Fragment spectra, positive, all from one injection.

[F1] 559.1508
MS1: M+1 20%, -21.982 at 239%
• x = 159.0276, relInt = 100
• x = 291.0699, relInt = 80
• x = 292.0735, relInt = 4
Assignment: The ion is C20H24N8NaO10+. Likely class: Purine nucleosides. It comes off at 514 s. CE 35.

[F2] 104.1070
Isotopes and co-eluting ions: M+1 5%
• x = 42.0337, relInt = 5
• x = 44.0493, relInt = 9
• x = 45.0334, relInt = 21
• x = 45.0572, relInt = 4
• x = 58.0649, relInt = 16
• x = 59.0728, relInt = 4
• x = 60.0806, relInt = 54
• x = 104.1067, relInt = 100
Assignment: C5H14NO, seen as [M]+. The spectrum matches Choline, C[N+](C)(C)CCO (MSI level 2). It comes off at 526 s. CE 35.
Assigned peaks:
  104.1067 C5H14NO+ precursor
  60.0806 C3H10N+ protonated trimethylamine
  58.0649 C3H8N+ dimethyliminium
  45.0334 C2H5O+ (C3H9N lost)
  44.0493 C2H6N+ (C3H8O lost)
  42.0337 C2H4N+ (C3H10O lost)

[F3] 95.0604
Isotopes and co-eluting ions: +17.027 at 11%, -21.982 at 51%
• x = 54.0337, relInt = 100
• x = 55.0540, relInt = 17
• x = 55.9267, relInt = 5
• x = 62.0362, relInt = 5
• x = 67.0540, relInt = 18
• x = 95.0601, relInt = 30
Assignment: The ion is C5H7N2+. It comes off at 529 s. CE 35.
Assigned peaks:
  95.0601 C5H7N2+ precursor
  55.0540 C4H7+ (CN2 lost)
  54.0337 C3H4N+ (C2H3N lost)

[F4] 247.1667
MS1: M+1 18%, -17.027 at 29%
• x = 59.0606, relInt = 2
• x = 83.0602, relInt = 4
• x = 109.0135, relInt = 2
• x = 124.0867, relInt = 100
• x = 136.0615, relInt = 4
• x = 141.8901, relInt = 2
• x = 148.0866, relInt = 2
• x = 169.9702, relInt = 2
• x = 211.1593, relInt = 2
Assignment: The ion is C12H19N6+. It comes off at 529 s. CE 35.
Assigned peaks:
  124.0867 C6H10N3+
  83.0602 C4H7N2+

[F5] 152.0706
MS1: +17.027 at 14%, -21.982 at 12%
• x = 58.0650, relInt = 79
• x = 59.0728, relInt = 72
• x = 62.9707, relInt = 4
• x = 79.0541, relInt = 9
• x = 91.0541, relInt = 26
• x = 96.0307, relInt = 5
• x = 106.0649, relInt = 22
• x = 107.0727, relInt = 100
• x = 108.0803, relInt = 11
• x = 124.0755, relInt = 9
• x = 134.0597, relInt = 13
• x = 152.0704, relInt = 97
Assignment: C8H10NO2+; most likely C8H9NO2 as [M+H]+. No structure assigned. It comes off at 530 s. CE 35.
Assigned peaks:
  152.0704 C8H10NO2+ precursor
  134.0597 C8H8NO+ (H2O lost)
  124.0755 C7H10NO+ (CO lost)
  108.0803 C7H10N+ (CO2 lost)
  107.0727 C7H9N+•
  106.0649 C7H8N+ (CH2O2 lost)
  91.0541 C7H7+ (CH3NO2 lost)
  79.0541 C6H7+ (C2H3NO2 lost)

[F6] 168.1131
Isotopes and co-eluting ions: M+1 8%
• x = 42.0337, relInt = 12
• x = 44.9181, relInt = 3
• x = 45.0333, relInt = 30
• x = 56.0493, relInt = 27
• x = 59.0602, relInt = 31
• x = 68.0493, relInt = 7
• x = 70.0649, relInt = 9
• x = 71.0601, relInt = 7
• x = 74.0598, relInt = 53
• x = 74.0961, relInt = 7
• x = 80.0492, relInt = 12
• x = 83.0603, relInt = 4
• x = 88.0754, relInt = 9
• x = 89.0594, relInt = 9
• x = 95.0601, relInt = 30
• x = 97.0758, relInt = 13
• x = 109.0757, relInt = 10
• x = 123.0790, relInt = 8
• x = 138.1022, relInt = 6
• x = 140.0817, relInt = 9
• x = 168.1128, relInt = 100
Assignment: The ion is C8H14N3O+. It comes off at 533 s. CE 35.
Assigned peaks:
  168.1128 C8H14N3O+ precursor
  140.0817 C6H10N3O+ (C2H4 lost)
  138.1022 C7H12N3+ (CH2O lost)
  123.0790 C6H9N3+•
  109.0757 C6H9N2+ (C2H5NO lost)
  97.0758 C5H9N2+ (C3H5NO lost)
  95.0601 C5H7N2+ (C3H7NO lost)
  88.0754 C4H10NO+ (C4H4N2 lost)
  83.0603 C4H7N2+ (C4H7NO lost)
  80.0492 C5H6N+ (C3H8N2O lost)
  74.0961 C4H12N+ (C4H2N2O lost)
  74.0598 C3H8NO+ (C5H6N2 lost)
  71.0601 C3H7N2+ (C5H7NO lost)
  70.0649 C4H8N+ (C4H6N2O lost)
  68.0493 C4H6N+
  59.0602 C2H7N2+
  56.0493 C3H6N+
  45.0333 C2H5O+
  42.0337 C2H4N+

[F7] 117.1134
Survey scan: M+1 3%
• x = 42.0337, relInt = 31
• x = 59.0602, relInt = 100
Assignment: The ion is C4H13N4+. Likely class: Organonitrogen compounds. It comes off at 533 s. CE 35.
Assigned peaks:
  59.0602 C2H7N2+ (C2H6N2 lost)
  42.0337 C2H4N+ (C2H9N3 lost)

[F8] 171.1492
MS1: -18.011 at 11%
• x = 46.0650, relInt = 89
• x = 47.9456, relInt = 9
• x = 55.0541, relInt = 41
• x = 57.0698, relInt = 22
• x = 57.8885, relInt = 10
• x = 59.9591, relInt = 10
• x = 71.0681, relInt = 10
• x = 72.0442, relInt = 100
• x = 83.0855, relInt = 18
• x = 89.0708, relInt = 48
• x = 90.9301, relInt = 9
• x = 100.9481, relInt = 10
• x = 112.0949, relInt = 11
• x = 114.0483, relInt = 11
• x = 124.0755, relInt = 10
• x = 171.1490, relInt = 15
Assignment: 3-Cyclohexyl-1,1-dimethylurea, CN(C)C(=O)NC1CCCCC1 or a close isomer (C9H18N2O, [M+H]+). It comes off at 540 s. CE 35.
Ranked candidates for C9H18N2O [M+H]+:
  3-Cyclohexyl-1,1-dimethylurea, CN(C)C(=O)NC1CCCCC1, p=45%
  other, p=55%
Assigned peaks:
  171.1490 C9H19N2O+ precursor
  89.0708 C3H9N2O+ (C6H10 lost)
  83.0855 C6H11+ (C3H8N2O lost)
  72.0442 C3H6NO+ (C6H13N lost)
  57.0698 C4H9+
  55.0541 C4H7+
  46.0650 C2H8N+

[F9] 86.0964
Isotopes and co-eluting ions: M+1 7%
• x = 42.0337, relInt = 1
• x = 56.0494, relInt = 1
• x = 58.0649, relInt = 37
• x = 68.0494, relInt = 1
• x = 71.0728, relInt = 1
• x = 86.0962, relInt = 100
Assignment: The ion is C5H12N+. It comes off at 540 s. CE 35.
Assigned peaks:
  86.0962 C5H12N+ precursor
  58.0649 C3H8N+ (C2H4 lost)

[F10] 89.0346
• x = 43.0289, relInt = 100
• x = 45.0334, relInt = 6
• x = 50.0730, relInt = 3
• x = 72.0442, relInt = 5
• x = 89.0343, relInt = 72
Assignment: C2H5N2O2+; most likely C2H4N2O2 as [M+H]+. No structure assigned. It comes off at 541 s. CE 35.

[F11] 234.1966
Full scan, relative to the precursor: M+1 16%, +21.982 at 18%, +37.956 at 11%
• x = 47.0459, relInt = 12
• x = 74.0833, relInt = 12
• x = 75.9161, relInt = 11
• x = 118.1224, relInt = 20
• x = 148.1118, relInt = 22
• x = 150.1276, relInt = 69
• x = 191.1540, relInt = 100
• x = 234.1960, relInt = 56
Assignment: C14H24N3+ fits the precursor and fragments; [M+H]+ of C14H23N3. Structure not assigned. It comes off at 546 s. CE 35.
Assigned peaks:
  234.1960 C14H24N3+ precursor
  191.1540 C12H19N2+ (C2H5N lost)
  150.1276 C10H16N+ (C4H8N2 lost)
  148.1118 C10H14N+ (C4H10N2 lost)

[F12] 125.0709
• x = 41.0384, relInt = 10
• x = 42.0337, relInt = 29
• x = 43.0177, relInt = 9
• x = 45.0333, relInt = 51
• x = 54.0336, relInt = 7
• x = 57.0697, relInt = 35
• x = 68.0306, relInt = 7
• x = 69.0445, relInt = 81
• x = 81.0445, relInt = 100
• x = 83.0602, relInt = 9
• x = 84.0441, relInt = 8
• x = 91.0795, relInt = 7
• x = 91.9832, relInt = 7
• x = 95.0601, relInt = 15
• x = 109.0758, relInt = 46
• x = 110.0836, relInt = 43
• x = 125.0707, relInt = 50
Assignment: The ion is C6H9N2O+. It comes off at 546 s. CE 35.
Ranked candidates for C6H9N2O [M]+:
  2-pyrimidin-1-ium-1-ylethanol, OCC[n+]1cccnc1, p=11%
  OCC[n+]1ccncc1 (in silico), p=7%
  OCC[n+]1ccccn1 (in silico), p=5%
  other, p=77%
Assigned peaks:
  125.0707 C6H9N2O+ precursor
  95.0601 C5H7N2+ (CH2O lost)
  84.0441 C4H6NO+ (C2H3N lost)
  83.0602 C4H7N2+ (C2H2O lost)
  81.0445 C4H5N2+ (C2H4O lost)
  69.0445 C3H5N2+ (C3H4O lost)
  57.0697 C4H9+ (C2N2O lost)
  54.0336 C3H4N+ (C3H5NO lost)
  45.0333 C2H5O+ (C4H4N2 lost)
  43.0177 C2H3O+ (C4H6N2 lost)
  42.0337 C2H4N+ (C4H5NO lost)
  41.0384 C3H5+ (C3H4N2O lost)

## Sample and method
Sample origin: Homo sapiens
Mass spectrometer: Thermo Orbitrap Fusion Lumos Tribrid
Study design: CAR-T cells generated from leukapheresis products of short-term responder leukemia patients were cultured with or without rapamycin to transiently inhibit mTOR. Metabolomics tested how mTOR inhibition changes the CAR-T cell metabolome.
Material: CAR-T cells
Health: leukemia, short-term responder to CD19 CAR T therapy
Treatment: rapamycin (mTOR inhibitor)
Method: HILIC positive mode
This injection: outcome: Short term responders
Dataset: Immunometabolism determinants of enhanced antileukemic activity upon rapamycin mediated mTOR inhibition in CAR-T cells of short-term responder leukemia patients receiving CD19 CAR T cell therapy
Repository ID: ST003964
